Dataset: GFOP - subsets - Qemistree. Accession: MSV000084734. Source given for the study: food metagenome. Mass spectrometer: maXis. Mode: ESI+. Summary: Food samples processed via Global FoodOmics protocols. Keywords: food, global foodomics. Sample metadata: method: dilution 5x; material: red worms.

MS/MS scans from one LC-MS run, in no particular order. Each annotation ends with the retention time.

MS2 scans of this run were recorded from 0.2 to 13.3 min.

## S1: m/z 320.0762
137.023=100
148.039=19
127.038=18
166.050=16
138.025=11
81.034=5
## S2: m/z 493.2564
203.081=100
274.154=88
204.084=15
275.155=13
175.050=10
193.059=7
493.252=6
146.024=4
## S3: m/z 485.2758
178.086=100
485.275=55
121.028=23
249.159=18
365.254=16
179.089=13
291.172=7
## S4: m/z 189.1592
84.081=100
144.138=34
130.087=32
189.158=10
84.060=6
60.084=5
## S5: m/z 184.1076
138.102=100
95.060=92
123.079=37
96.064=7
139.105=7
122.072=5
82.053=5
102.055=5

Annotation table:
S1 (320.0762): Tentative composition C15H14NO7+. Elutes at 3.26 min.
Peak formulas, by exact mass: 166.050 C8H8NO3+; 148.039 C8H6NO2+; 137.023 C7H5O3+; 127.038 C6H7O3+; 81.034 C5H5O+
S2 (493.2564): C26H33N6O4+; most likely C26H32N6O4 as [M+H]+. No structure assigned. Elutes at 3.45 min.
Peak formulas, by exact mass: 493.252 C26H33N6O4+ precursor; 274.154 C15H20N3O2+; 203.081 C11H11N2O2+; 175.050 C9H7N2O2+
Structure candidates for C26H32N6O4 [M+H]+, most likely first: O=c1[nH]c2ccccc2c(=O)n1CCCNCCCCNCCCn1c(=O)[nH]c2ccccc2c1=O 0.49; other 0.51
S3 (485.2758): C26H37N4O5+; most likely C26H36N4O5 as [M+H]+. No structure assigned. Class: Benzene and substituted derivatives. Elutes at 3.40 min.
Peak formulas, by exact mass: 485.275 C26H37N4O5+ precursor; 365.254 C19H33N4O3+; 249.159 C14H21N2O2+; 178.086 C10H12NO2+; 121.028 C7H5O2+
S4 (189.1592): The ion is C9H21N2O2+. Elutes at 0.22 min.
Peak formulas, by exact mass: 189.158 C9H21N2O2+ precursor; 144.138 C8H18NO+; 130.087 C6H12NO2+; 84.081 C5H10N+
S5 (184.1076): C8H14N3O2+; most likely C8H13N3O2 as [M+H]+. No structure assigned. Elutes at 0.24 min.
Peak formulas, by exact mass: 138.102 C7H12N3+; 123.079 C6H9N3+•; 122.072 C6H8N3+; 102.055 C4H8NO2+; 95.060 C5H7N2+
Structure candidates for C8H13N3O2 [M+H]+, most likely first: 2-(dimethylamino)-3-(1H-imidazol-5-yl)propanoic acid, CN(C)C(Cc1cnc[nH]1)C(=O)O 0.48; other 0.52
